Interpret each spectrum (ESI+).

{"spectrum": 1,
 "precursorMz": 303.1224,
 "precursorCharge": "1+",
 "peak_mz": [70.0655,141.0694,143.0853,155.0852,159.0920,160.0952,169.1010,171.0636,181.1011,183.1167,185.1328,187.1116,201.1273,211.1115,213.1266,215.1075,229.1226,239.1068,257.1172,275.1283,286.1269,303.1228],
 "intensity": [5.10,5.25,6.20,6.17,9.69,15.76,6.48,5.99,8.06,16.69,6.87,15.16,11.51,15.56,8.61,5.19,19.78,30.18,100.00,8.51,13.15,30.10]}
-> The ion is C17H19O5+. Confidence 1.00. It comes off at 2.6 min.
Fragment ions: 141.0694: C11H9+ | 143.0853: C11H11+ | 155.0852: C12H11+ | 169.1010: C13H13+ | 181.1011: C14H13+ | 183.1167: C14H15+ | 185.1328: C14H17+ | 187.1116: C13H15O+ | 201.1273: C14H17O+ | 211.1115: C15H15O+ | 213.1266: C15H17O+ | 215.1075: C14H15O2+ | 229.1226: C15H17O2+ | 239.1068: C16H15O2+ | 257.1172: C16H17O3+ | 275.1283: C16H19O4+ | 303.1228: C17H19O5+ precursor

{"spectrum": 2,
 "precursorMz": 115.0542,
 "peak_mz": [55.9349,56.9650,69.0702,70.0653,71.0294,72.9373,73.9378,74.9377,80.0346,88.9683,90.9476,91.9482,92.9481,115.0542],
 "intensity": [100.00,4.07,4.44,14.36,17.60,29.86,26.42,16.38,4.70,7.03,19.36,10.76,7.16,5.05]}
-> No confident match or formula. It comes off at 0.8 min.

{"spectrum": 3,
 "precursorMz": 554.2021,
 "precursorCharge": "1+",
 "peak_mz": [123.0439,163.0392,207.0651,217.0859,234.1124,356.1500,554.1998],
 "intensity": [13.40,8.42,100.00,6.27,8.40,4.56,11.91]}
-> No annotation. It comes off at 2.8 min.

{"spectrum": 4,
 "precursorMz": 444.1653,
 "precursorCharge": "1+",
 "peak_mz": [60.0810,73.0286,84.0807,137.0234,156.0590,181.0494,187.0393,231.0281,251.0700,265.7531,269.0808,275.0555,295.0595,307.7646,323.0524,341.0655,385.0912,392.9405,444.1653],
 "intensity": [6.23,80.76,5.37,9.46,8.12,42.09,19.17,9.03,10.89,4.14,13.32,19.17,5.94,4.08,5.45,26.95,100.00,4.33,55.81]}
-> The ion is C23H26NO8+. Confidence 0.97. It comes off at 2.5 min.
Fragment ions: 60.0810: C3H10N+ | 73.0286: C3H5O2+ | 84.0807: C5H10N+ | 137.0234: C7H5O3+ | 181.0494: C9H9O4+ | 187.0393: C11H7O3+ | 231.0281: C12H7O5+ | 251.0700: C16H11O3+ | 269.0808: C16H13O4+ | 275.0555: C14H11O6+ | 295.0595: C17H11O5+ | 341.0655: C18H13O7+ | 385.0912: C20H17O8+ | 444.1653: C23H26NO8+ precursor

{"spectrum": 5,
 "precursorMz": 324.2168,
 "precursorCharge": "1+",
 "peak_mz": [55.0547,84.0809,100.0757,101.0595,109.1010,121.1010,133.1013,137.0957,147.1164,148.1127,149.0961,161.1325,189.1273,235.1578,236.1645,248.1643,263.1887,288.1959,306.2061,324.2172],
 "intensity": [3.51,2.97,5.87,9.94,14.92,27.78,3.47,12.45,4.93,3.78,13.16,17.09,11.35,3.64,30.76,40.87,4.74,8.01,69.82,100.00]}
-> The ion is C18H30NO4+. Confidence 0.98. It comes off at 2.6 min.
Fragment ions: 55.0547: C4H7+ | 84.0809: C5H10N+ | 100.0757: C5H10NO+ | 101.0595: C5H9O2+ | 109.1010: C8H13+ | 133.1013: C10H13+ | 137.0957: C9H13O+ | 147.1164: C11H15+ | 148.1127: C10H14N+ | 149.0961: C10H13O+ | 161.1325: C12H17+ | 189.1273: C13H17O+ | 236.1645: C14H22NO2+ | 248.1643: C15H22NO2+ | 288.1959: C18H26NO2+ | 306.2061: C18H28NO3+ | 324.2172: C18H30NO4+ precursor
Candidates for C18H29NO4 [M+H]+, with the chance of each: CCCN=C1OC2OC3(C)CCC4C(C)CCC(C1C)C24OO3 (0.13) | CCCCN1C(=O)CC2CCC(C)C3CCC4(C)OOC23C1O4 (0.08) | CC1CCC2C(C)C(=O)N(CCO)C3CC4(C)CCC1C23OO4 (0.06) | CC(C)CN1C(=O)CC2CCC(C)C3CCC4(C)OOC23C1O4 (0.05) | something else (0.68)

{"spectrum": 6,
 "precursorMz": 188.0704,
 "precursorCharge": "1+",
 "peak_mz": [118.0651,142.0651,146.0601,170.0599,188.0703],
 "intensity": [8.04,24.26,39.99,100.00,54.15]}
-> The ion is C11H10NO2+. Confidence 1.00. It comes off at 1.8 min.
Fragment ions: 118.0651: C8H8N+ | 142.0651: C10H8N+ | 146.0601: C9H8NO+ | 170.0599: C11H8NO+ | 188.0703: C11H10NO2+ precursor

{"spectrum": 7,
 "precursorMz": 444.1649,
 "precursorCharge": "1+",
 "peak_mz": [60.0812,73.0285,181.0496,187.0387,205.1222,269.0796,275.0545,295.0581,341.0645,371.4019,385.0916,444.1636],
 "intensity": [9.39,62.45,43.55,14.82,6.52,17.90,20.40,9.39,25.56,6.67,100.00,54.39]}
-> The ion is C23H26NO8+. Confidence 0.97. It comes off at 1.7 min.
Fragment ions: 60.0812: C3H10N+ | 73.0285: C3H5O2+ | 181.0496: C9H9O4+ | 187.0387: C11H7O3+ | 205.1222: C13H17O2+ | 275.0545: C14H11O6+ | 341.0645: C18H13O7+ | 385.0916: C20H17O8+ | 444.1636: C23H26NO8+ precursor

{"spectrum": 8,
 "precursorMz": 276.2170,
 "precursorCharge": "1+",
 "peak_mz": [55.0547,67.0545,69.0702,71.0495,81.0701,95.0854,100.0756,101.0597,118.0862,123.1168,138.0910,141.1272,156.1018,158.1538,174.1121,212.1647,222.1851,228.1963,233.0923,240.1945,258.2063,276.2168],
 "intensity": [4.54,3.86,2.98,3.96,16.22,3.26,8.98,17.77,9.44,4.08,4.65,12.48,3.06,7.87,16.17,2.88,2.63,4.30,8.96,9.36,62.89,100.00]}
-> Ion C14H30NO4+, likely [M+H]+ of C14H29NO4; structure open. Confidence 0.96. It comes off at 2.7 min.
Fragment ions: 55.0547: C4H7+ | 67.0545: C5H7+ | 69.0702: C5H9+ | 71.0495: C4H7O+ | 81.0701: C6H9+ | 95.0854: C7H11+ | 100.0756: C5H10NO+ | 101.0597: C5H9O2+ | 118.0862: C5H12NO2+ | 123.1168: C9H15+ | 138.0910: C8H12NO+ | 141.1272: C9H17O+ | 158.1538: C9H20NO+ | 174.1121: C8H16NO3+ | 212.1647: C12H22NO2+ | 222.1851: C14H24NO+ | 228.1963: C13H26NO2+ | 258.2063: C14H28NO3+ | 276.2168: C14H30NO4+ precursor

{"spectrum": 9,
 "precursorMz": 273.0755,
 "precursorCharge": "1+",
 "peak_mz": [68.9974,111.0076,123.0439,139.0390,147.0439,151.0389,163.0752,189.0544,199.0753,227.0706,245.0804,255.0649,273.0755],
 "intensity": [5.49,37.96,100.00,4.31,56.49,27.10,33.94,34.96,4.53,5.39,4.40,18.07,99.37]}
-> The ion is C15H13O5+. Confidence 1.00. It comes off at 2.8 min.
Fragment ions: 68.9974: C3HO2+ | 111.0076: C5H3O3+ | 123.0439: C7H7O2+ | 139.0390: C7H7O3+ | 147.0439: C9H7O2+ | 151.0389: C8H7O3+ | 189.0544: C11H9O3+ | 199.0753: C13H11O2+ | 227.0706: C14H11O3+ | 245.0804: C14H13O4+ | 255.0649: C15H11O4+ | 273.0755: C15H13O5+ precursor

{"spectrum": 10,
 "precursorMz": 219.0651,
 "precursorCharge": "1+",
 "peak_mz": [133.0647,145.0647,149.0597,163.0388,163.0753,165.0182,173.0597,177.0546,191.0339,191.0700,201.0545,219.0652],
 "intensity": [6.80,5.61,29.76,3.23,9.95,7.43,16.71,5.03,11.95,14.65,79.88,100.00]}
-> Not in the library, but it fragments like a known compound (Cc1oc(=O)c2c(O)cc(O)c(C=O)c2c1C) offset by -15.9949 = -O. That gives C12H10O4 ([M+H]+). Likely change: one oxygen fewer (a deoxy form). The link is tentative. It comes off at 2.8 min.
Fragment ions: 133.0647: C9H9O+ | 145.0647: C10H9O+ | 149.0597: C9H9O2+ | 163.0388: C9H7O3+ | 163.0753: C10H11O2+ | 173.0597: C11H9O2+ | 177.0546: C10H9O3+ | 191.0339: C10H7O4+ | 191.0700: C11H11O3+ | 201.0545: C12H9O3+ | 219.0652: C12H11O4+ precursor

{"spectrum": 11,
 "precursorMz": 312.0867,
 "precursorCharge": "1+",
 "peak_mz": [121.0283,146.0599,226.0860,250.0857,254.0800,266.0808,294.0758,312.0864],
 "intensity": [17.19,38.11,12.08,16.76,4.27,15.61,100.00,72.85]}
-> The ion is C17H14NO5+. Confidence 0.99. It comes off at 2.4 min.
Fragment ions: 121.0283: C7H5O2+ | 146.0599: C9H8NO+ | 226.0860: C14H12NO2+ | 250.0857: C16H12NO2+ | 266.0808: C16H12NO3+ | 294.0758: C17H12NO4+ | 312.0864: C17H14NO5+ precursor

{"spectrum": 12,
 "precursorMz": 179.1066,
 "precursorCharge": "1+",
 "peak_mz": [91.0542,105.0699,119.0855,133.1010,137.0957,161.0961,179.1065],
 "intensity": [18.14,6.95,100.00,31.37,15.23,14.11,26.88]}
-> Level 3: related to the [M+H-H2O]+ ion of 3-hydroxy-4,6-nonadienoic acid, CCC=CC=CC(O)CC(=O)O, with +C2H2 (+26.0157 Da). That gives C11H15O2+. Reads as C2H2 more (two carbons and a double bond). The link is tentative. It comes off at 2.8 min.
Fragment ions: 91.0542: C7H7+ | 105.0699: C8H9+ | 119.0855: C9H11+ | 133.1010: C10H13+ | 137.0957: C9H13O+ | 161.0961: C11H13O+ | 179.1065: C11H15O2+ precursor

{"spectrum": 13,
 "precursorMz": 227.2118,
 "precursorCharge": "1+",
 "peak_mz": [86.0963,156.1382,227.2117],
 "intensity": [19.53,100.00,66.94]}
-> Ion C13H27N2O+, likely [M+H]+ of C13H26N2O; structure open. Confidence 0.91. It comes off at 2.4 min.
Fragment ions: 86.0963: C5H12N+ | 156.1382: C9H18NO+ | 227.2117: C13H27N2O+ precursor

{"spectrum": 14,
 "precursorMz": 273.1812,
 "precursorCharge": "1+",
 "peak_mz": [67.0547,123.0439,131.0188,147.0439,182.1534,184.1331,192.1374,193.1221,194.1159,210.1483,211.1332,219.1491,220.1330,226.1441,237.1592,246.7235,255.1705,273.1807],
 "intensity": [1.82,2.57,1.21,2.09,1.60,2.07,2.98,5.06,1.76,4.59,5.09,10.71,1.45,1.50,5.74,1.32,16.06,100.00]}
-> Ion C13H25N2O4+, likely [M+H]+ of C13H24N2O4; structure open. Confidence 0.87. It comes off at 2.4 min.
Fragment ions: 67.0547: C5H7+ | 123.0439: C7H7O2+ | 147.0439: C9H7O2+ | 182.1534: C11H20NO+ | 184.1331: C10H18NO2+ | 192.1374: C12H18NO+ | 193.1221: C12H17O2+ | 210.1483: C12H20NO2+ | 211.1332: C12H19O3+ | 219.1491: C13H19N2O+ | 220.1330: C13H18NO2+ | 226.1441: C12H20NO3+ | 237.1592: C13H21N2O2+ | 255.1705: C13H23N2O3+ | 273.1807: C13H25N2O4+ precursor

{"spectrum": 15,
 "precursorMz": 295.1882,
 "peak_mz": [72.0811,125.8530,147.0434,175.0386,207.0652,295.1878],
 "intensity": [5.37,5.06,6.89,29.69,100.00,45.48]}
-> No annotation. It comes off at 2.2 min.

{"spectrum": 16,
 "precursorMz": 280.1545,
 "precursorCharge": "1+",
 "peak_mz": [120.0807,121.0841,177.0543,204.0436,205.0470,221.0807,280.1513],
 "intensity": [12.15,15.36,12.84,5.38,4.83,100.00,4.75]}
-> Ion C15H22NO4+, likely [M]+ of C15H22NO4; structure open. Likely class: Cinnamic acids and derivatives. Confidence 0.97. It comes off at 2.5 min.
Fragment ions: 120.0807: C8H10N+ | 177.0543: C10H9O3+ | 221.0807: C12H13O4+ | 280.1513: C15H22NO4+ precursor
Candidates for C15H22NO4 [M]+, with the chance of each: Feruloylcholine, COc1cc(C=CC(=O)OCC[N+](C)(C)C)ccc1O (0.46) | something else (0.54)

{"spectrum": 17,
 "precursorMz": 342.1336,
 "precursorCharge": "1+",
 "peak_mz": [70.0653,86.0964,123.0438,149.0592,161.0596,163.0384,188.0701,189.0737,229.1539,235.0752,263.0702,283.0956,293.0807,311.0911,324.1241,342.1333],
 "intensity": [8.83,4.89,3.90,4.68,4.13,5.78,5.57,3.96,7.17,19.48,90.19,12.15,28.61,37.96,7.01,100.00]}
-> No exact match. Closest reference: Chelidonine, CN1Cc2c(ccc3c2OCO3)C2C(O)Cc3cc4c(cc3C21)OCO4 ([M+H]+ 354.1336), shifted by -12.0000 (-C). So [M+H]+ of C19H19NO5. The formula is firmer than the structure. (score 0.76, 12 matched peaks). It comes off at 2.7 min.
Fragment ions: 123.0438: C7H7O2+ | 149.0592: C9H9O2+ | 161.0596: C10H9O2+ | 163.0384: C9H7O3+ | 188.0701: C11H10NO2+ | 235.0752: C16H11O2+ | 263.0702: C17H11O3+ | 283.0956: C17H15O4+ | 293.0807: C18H13O4+ | 311.0911: C18H15O5+ | 342.1333: C19H20NO5+ precursor

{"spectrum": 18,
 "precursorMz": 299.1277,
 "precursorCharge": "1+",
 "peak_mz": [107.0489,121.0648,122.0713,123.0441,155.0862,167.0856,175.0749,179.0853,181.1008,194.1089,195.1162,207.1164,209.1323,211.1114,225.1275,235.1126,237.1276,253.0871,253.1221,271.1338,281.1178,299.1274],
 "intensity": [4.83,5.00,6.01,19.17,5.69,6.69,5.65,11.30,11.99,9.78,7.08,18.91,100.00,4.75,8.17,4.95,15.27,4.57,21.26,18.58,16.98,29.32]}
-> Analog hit: Gibberellin A4&A7 | C=C1CC23CC1CCC2C12C=CC(O)C(C)(C(=O)O1)C2C3C(=O)O | [M+H-H2O]+ | delta -14.0157 | -CH2. Ion formula C18H19O4+. The scaffold is a hypothesis. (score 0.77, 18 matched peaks). It comes off at 2.6 min.
Fragment ions: 155.0862: C12H11+ | 167.0856: C13H11+ | 175.0749: C11H11O2+ | 179.0853: C14H11+ | 181.1008: C14H13+ | 195.1162: C15H15+ | 207.1164: C16H15+ | 209.1323: C16H17+ | 211.1114: C15H15O+ | 225.1275: C16H17O+ | 235.1126: C17H15O+ | 237.1276: C17H17O+ | 253.1221: C17H17O2+ | 281.1178: C18H17O3+ | 299.1274: C18H19O4+ precursor

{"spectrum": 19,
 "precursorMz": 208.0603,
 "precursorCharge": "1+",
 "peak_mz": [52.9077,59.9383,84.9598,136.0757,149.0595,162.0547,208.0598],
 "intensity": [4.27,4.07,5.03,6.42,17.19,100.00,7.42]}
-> Ion C10H10NO4+, likely [M+H]+ of C10H9NO4; structure open. Confidence 0.89. It comes off at 1.6 min.
Fragment ions: 136.0757: C8H10NO+ | 149.0595: C9H9O2+ | 162.0547: C9H8NO2+ | 208.0598: C10H10NO4+ precursor

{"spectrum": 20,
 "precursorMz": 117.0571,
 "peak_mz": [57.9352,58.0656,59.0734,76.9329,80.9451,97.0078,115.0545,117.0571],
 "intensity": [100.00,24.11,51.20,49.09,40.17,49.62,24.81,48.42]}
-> Unknown. It comes off at 1.2 min.

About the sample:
Source given for the study: environmental samples
Mass spectrometer: Q Exactive
This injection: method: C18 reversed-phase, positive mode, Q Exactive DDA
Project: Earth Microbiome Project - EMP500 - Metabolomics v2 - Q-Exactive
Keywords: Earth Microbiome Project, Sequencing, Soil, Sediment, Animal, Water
